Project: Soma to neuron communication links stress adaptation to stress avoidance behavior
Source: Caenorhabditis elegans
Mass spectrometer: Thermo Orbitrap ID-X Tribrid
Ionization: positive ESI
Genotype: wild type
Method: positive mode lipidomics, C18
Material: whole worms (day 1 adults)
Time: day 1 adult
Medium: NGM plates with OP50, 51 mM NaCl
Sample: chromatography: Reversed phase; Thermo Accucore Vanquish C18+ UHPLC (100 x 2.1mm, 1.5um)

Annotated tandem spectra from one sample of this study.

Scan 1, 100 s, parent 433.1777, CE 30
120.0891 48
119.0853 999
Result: No annotation.

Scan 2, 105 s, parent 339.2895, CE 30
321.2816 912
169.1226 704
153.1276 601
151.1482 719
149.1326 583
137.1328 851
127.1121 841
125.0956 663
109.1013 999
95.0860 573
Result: The ion is C21H39O3+.
Peak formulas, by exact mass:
  m/z 95.0860 C7H11+
  m/z 109.1013 C8H13+
  m/z 125.0956 C8H13O+
  m/z 127.1121 C8H15O+
  m/z 137.1328 C10H17+
  m/z 149.1326 C11H17+
  m/z 151.1482 C11H19+
  m/z 153.1276 C10H17O+
  m/z 169.1226 C10H17O2+

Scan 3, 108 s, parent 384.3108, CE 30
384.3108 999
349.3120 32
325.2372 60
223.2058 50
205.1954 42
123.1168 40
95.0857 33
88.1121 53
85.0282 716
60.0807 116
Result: CAR 15:1, C22H41NO4, [M+H]+; acylcarnitine by its class-specific fragments. Double-bond position and branching are not determined.
Peak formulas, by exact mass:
  m/z 60.0807 C3H10N+
  m/z 85.0282 C4H5O2+
  m/z 88.1121 C5H14N+
  m/z 95.0857 C7H11+
  m/z 123.1168 C9H15+
  m/z 205.1954 C15H25+
  m/z 223.2058 C15H27O+
  m/z 325.2372 C19H33O4+ loss of C3H9N
  m/z 384.3108 precursor

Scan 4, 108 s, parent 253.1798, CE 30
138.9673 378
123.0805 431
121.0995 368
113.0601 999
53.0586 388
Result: The ion is C15H25O3+.
Peak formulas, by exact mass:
  m/z 113.0601 C6H9O2+
  m/z 123.0805 C8H11O+
Candidates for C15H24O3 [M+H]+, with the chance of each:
  C=C(CC1(C)C(=O)CCC1C(C)C)C(=O)OCC 0.34
  something else 0.66

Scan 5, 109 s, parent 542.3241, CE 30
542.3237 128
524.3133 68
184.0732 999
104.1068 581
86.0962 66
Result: [M+H]+ of LPC 20:5, C28H48NO7P (rule-based lipid annotation).
Peak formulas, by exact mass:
  m/z 86.0962 C5H12N+
  m/z 104.1068 C5H14NO+
  m/z 184.0732 C5H15NO4P+
  m/z 524.3133 C28H47NO6P+ loss of H2O
  m/z 542.3237 precursor

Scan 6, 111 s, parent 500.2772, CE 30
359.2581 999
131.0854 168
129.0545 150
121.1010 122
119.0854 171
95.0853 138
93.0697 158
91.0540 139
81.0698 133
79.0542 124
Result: Fragments are those of a lysophosphatidylethanolamine. Mass fits LPE 20:5, C25H42NO7P, as [M+H]+. Double-bond position and branching are not determined.
Peak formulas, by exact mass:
  m/z 79.0542 C6H7+
  m/z 81.0698 C6H9+
  m/z 91.0540 C7H7+
  m/z 93.0697 C7H9+
  m/z 95.0853 C7H11+
  m/z 119.0854 C9H11+
  m/z 121.1010 C9H13+
  m/z 129.0545 C6H9O3+
  m/z 131.0854 C10H11+
  m/z 359.2581 C23H35O3+

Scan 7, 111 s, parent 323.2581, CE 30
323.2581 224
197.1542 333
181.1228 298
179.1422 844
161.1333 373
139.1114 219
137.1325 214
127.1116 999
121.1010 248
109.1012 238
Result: The ion is C20H35O3+.
Peak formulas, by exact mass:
  m/z 109.1012 C8H13+
  m/z 121.1010 C9H13+
  m/z 127.1116 C8H15O+
  m/z 137.1325 C10H17+
  m/z 139.1114 C9H15O+
  m/z 179.1422 C12H19O+
  m/z 181.1228 C11H17O2+
  m/z 197.1542 C12H21O2+
  m/z 323.2581 precursor

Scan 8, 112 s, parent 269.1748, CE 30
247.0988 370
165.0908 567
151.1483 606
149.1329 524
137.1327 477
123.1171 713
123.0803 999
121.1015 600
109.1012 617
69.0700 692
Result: Ion C15H25O4+, likely [M+H]+ of C15H24O4; structure open.
Peak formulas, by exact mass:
  m/z 69.0700 C5H9+
  m/z 109.1012 C8H13+
  m/z 121.1015 C9H13+
  m/z 123.0803 C8H11O+
  m/z 123.1171 C9H15+
  m/z 137.1327 C10H17+
  m/z 149.1329 C11H17+
  m/z 151.1483 C11H19+
  m/z 165.0908 C10H13O2+

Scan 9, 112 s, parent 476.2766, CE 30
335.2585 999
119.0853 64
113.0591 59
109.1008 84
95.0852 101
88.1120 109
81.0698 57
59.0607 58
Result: [M+H]+ of LPE 18:3, C23H42NO7P (rule-based lipid annotation). Double-bond position and branching are not determined.
Peak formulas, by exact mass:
  m/z 81.0698 C6H9+
  m/z 88.1120 C5H14N+
  m/z 95.0852 C7H11+
  m/z 109.1008 C8H13+
  m/z 113.0591 C6H9O2+
  m/z 119.0853 C9H11+

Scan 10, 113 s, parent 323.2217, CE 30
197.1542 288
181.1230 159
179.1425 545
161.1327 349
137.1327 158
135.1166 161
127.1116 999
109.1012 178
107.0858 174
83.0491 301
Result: The ion is C19H31O4+.
Peak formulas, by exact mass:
  m/z 83.0491 C5H7O+
  m/z 107.0858 C8H11+
  m/z 109.1012 C8H13+
  m/z 127.1116 C8H15O+
  m/z 135.1166 C10H15+
  m/z 137.1327 C10H17+
  m/z 161.1327 C12H17+
  m/z 179.1425 C12H19O+
  m/z 181.1230 C11H17O2+
  m/z 197.1542 C12H21O2+

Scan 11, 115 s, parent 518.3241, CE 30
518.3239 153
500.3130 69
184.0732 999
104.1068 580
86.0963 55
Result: Fragments are those of a lysophosphatidylcholine. Mass fits LPC 18:3, C26H48NO7P, as [M+H]+. The chain is known only by its carbons and double bonds.
Peak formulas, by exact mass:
  m/z 86.0963 C5H12N+
  m/z 104.1068 C5H14NO+
  m/z 184.0732 C5H15NO4P+
  m/z 500.3130 C26H47NO6P+ loss of H2O
  m/z 518.3239 precursor

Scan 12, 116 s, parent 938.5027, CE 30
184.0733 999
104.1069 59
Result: No confident match or formula.

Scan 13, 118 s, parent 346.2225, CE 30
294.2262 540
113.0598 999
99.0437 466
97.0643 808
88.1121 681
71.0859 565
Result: Best ion formula, uncertain: C17H32NO6+.
Peak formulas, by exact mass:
  m/z 71.0859 C5H11+
  m/z 88.1121 C5H14N+
  m/z 97.0643 C6H9O+
  m/z 99.0437 C5H7O2+
  m/z 113.0598 C6H9O2+

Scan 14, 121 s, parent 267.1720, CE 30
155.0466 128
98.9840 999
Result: [M+H]+ of C12H27O4P: Tributyl phosphate, CCCCOP(=O)(OCCCC)OCCCC. Class: Organic phosphoric acids and derivatives.
Peak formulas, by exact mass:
  m/z 98.9840 H4O4P+
  m/z 155.0466 C4H12O4P+
Candidates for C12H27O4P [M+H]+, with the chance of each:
  Tributyl phosphate, CCCCOP(=O)(OCCCC)OCCCC 0.91
  something else 0.09

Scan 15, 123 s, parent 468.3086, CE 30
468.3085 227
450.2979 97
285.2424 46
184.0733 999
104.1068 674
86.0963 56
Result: Lipid: LPC 14:0 (C22H46NO7P, [M+H]+). Branching and the place of the chain on the backbone are not determined.
Peak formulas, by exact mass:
  m/z 86.0963 C5H12N+
  m/z 104.1068 C5H14NO+
  m/z 184.0733 C5H15NO4P+
  m/z 285.2424 C17H33O3+
  m/z 450.2979 C22H45NO6P+ loss of H2O
  m/z 468.3085 precursor

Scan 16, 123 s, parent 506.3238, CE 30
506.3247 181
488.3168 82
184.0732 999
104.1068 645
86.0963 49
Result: [M+H]+ of LPC 17:2, C25H48NO7P (rule-based lipid annotation). Double-bond position and branching are not determined.
Peak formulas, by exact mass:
  m/z 86.0963 C5H12N+
  m/z 104.1068 C5H14NO+
  m/z 184.0732 C5H15NO4P+
  m/z 506.3247 precursor

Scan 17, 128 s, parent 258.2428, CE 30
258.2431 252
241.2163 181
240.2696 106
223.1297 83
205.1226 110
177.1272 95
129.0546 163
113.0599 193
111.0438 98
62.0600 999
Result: Fragments are those of a N-acylethanolamine. Mass fits NAE 13:0, C15H31NO2, as [M+H]+. The spectrum gives chain length, not branching or attachment site.
Peak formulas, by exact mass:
  m/z 62.0600 C2H8NO+
  m/z 113.0599 C6H9O2+
  m/z 241.2163 C15H29O2+ loss of NH3
  m/z 258.2431 precursor

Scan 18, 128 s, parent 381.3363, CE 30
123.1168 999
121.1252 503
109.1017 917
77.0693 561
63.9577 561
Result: The ion is C24H45O3+.
Peak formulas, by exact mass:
  m/z 109.1017 C8H13+
  m/z 123.1168 C9H15+

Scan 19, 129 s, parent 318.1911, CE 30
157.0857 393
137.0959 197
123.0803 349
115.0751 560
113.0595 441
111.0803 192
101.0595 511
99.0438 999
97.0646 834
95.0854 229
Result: The ion is C15H28NO6+.
Peak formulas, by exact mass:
  m/z 95.0854 C7H11+
  m/z 97.0646 C6H9O+
  m/z 99.0438 C5H7O2+
  m/z 101.0595 C5H9O2+
  m/z 111.0803 C7H11O+
  m/z 113.0595 C6H9O2+
  m/z 115.0751 C6H11O2+
  m/z 123.0803 C8H11O+
  m/z 137.0959 C9H13O+
  m/z 157.0857 C8H13O3+

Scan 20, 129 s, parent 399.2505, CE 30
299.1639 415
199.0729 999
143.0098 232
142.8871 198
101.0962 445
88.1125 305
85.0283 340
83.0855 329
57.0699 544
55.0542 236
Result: [M+H]+ of C18H39O7P: Tri(butoxyethyl)phosphate, CCCCOCCOP(=O)(OCCOCCCC)OCCOCCCC. Class: Organic phosphoric acids and derivatives.
Peak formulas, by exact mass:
  m/z 55.0542 C4H7+
  m/z 57.0699 C4H9+ from *CCCC
  m/z 83.0855 C6H11+
  m/z 85.0283 C4H5O2+
  m/z 101.0962 C6H13O+ from *CCOCCCC
  m/z 143.0098 C2H8O5P+
  m/z 199.0729 C6H16O5P+
Candidates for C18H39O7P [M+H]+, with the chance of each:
  Tri(butoxyethyl)phosphate, CCCCOCCOP(=O)(OCCOCCCC)OCCOCCCC 0.92
  something else 0.08

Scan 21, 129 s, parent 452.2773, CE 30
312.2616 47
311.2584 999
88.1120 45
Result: Level 3: LPE 16:1 | C21H42NO7P | [M+H]+.
Peak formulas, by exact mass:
  m/z 88.1120 C5H14N+
  m/z 311.2584 C19H35O3+

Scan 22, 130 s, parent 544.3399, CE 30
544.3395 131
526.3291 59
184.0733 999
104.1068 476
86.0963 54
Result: Level 3: LPC 20:4 | C28H50NO7P | [M+H]+. The chain is known only by its carbons and double bonds.
Peak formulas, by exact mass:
  m/z 86.0963 C5H12N+
  m/z 104.1068 C5H14NO+
  m/z 184.0733 C5H15NO4P+
  m/z 526.3291 C28H49NO6P+ loss of H2O
  m/z 544.3395 precursor

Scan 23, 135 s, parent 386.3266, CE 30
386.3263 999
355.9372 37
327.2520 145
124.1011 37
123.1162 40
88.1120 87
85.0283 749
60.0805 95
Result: Level 3: CAR 15:0 | C22H43NO4 | [M+H]+. The spectrum gives chain length, not branching or attachment site.
Peak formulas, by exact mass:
  m/z 60.0805 C3H10N+
  m/z 85.0283 C4H5O2+
  m/z 88.1120 C5H14N+
  m/z 123.1162 C9H15+
  m/z 327.2520 C19H35O4+ loss of C3H9N
  m/z 386.3263 precursor

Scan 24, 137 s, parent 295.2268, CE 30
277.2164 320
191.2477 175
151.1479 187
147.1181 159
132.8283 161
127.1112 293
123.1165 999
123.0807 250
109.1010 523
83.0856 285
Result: The ion is C18H31O3+.
Peak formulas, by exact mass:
  m/z 83.0856 C6H11+
  m/z 109.1010 C8H13+
  m/z 123.0807 C8H11O+
  m/z 123.1165 C9H15+
  m/z 127.1112 C8H15O+
  m/z 151.1479 C11H19+
  m/z 277.2164 C18H29O2+ loss of H2O

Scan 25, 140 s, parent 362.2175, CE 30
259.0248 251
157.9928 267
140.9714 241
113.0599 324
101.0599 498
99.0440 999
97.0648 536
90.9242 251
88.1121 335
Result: The ion is C17H32NO7+.
Peak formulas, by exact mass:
  m/z 97.0648 C6H9O+
  m/z 99.0440 C5H7O2+
  m/z 101.0599 C5H9O2+
  m/z 113.0599 C6H9O2+

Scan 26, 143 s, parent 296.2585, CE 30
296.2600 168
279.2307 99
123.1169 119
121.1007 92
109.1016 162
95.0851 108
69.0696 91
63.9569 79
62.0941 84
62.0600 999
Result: Lipid: NAE 16:2 (C18H33NO2, [M+H]+). Double-bond position and branching are not determined.
Peak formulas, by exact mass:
  m/z 62.0600 C2H8NO+
  m/z 69.0696 C5H9+
  m/z 95.0851 C7H11+
  m/z 109.1016 C8H13+
  m/z 121.1007 C9H13+
  m/z 123.1169 C9H15+
  m/z 279.2307 C18H31O2+ loss of NH3
  m/z 296.2600 precursor

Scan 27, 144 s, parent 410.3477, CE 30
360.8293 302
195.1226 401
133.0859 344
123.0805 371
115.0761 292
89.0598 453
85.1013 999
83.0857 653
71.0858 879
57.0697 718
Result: Ion C21H48NO6+, likely [M+NH4]+ of C21H44O6; structure open. Class: Organooxygen compounds.
Peak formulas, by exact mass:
  m/z 57.0697 C4H9+
  m/z 71.0858 C5H11+
  m/z 83.0857 C6H11+
  m/z 85.1013 C6H13+
  m/z 115.0761 C6H11O2+
  m/z 123.0805 C8H11O+
  m/z 195.1226 C8H19O5+
Candidates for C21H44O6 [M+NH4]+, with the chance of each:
  CCCCCCCCCCOCC(C)OCCOCCOCCOCCO (in silico) 0.09
  CCCCCCCCCCOCCCOCCOCCOCCOCCO (in silico) 0.05
  something else 0.86

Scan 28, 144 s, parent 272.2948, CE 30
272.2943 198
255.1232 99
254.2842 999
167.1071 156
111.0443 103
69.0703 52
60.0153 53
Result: Ion C17H38NO+, likely [M+H]+ of C17H37NO; structure open.
Peak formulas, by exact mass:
  m/z 69.0703 C5H9+
  m/z 254.2842 C17H36N+ loss of H2O
  m/z 272.2943 precursor

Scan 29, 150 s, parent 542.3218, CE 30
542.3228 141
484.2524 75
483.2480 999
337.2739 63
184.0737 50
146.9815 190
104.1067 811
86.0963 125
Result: Ion C26H50NNaO7P+, likely [M+Na]+ of C26H50NO7P; structure open. Class: Glycerophospholipids.
Peak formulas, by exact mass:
  m/z 86.0963 C5H12N+
  m/z 104.1067 C5H14NO+
  m/z 146.9815 C2H5NaO4P+
  m/z 337.2739 C21H37O3+
  m/z 483.2480 C23H41NaO7P+ loss of C3H9N
  m/z 542.3228 precursor

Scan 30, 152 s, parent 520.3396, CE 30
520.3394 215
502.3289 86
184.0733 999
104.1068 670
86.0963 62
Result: Lipid: LPC 18:2 (C26H50NO7P, [M+H]+).
Peak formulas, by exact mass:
  m/z 86.0963 C5H12N+
  m/z 104.1068 C5H14NO+
  m/z 184.0733 C5H15NO4P+
  m/z 502.3289 C26H49NO6P+ loss of H2O
  m/z 520.3394 precursor

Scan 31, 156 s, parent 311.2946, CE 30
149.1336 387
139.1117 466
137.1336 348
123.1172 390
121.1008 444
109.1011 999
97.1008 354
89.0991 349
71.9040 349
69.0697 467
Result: The ion is C20H39O2+. Possibly formed in the source.
Peak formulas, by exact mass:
  m/z 69.0697 C5H9+
  m/z 97.1008 C7H13+
  m/z 109.1011 C8H13+
  m/z 121.1008 C9H13+
  m/z 123.1172 C9H15+
  m/z 139.1117 C9H15O+

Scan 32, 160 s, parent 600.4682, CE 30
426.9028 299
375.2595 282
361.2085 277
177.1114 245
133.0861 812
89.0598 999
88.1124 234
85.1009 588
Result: The ion is C30H66NO10+. Class: Organooxygen compounds.
Peak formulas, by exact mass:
  m/z 85.1009 C6H13+
  m/z 89.0598 C4H9O2+
  m/z 133.0861 C6H13O3+
  m/z 177.1114 C8H17O4+

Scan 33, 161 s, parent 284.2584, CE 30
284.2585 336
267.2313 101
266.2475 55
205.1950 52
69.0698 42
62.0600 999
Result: Fragments are those of a N-acylethanolamine. Mass fits NAE 15:1, C17H33NO2, as [M+H]+. Double-bond position and branching are not determined.
Peak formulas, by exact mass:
  m/z 62.0600 C2H8NO+
  m/z 69.0698 C5H9+
  m/z 205.1950 C15H25+ loss of C2H9NO2
  m/z 266.2475 C17H32NO+ loss of H2O
  m/z 267.2313 C17H31O2+ loss of NH3
  m/z 284.2585 precursor

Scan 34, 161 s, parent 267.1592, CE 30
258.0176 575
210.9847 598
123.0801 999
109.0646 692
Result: The ion is C15H23O4+.
Peak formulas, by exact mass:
  m/z 109.0646 C7H9O+
  m/z 123.0801 C8H11O+

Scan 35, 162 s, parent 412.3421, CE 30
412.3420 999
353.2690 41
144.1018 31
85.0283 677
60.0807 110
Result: CAR 17:1, C24H45NO4, [M+H]+; acylcarnitine by its class-specific fragments.
Peak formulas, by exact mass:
  m/z 60.0807 C3H10N+
  m/z 85.0283 C4H5O2+
  m/z 144.1018 C7H14NO2+
  m/z 353.2690 C21H37O4+ loss of C3H9N
  m/z 412.3420 precursor

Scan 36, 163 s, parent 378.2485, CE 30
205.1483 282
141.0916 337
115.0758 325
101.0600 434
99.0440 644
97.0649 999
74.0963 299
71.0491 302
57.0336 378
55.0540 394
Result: The ion is C18H36NO7+.
Peak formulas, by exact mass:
  m/z 55.0540 C4H7+
  m/z 57.0336 C3H5O+
  m/z 71.0491 C4H7O+
  m/z 97.0649 C6H9O+
  m/z 99.0440 C5H7O2+
  m/z 101.0600 C5H9O2+
  m/z 115.0758 C6H11O2+
  m/z 141.0916 C8H13O2+

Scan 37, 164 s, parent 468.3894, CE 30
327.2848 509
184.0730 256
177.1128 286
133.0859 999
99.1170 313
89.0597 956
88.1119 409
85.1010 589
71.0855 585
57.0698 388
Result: The ion is C24H54NO7+. Class: Organooxygen compounds.
Peak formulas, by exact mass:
  m/z 57.0698 C4H9+
  m/z 71.0855 C5H11+
  m/z 85.1010 C6H13+
  m/z 99.1170 C7H15+

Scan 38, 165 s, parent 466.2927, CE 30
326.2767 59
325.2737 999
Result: [M+H]+ of LPE 17:1, C22H44NO7P (rule-based lipid annotation).
Peak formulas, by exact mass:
  m/z 325.2737 C20H37O3+
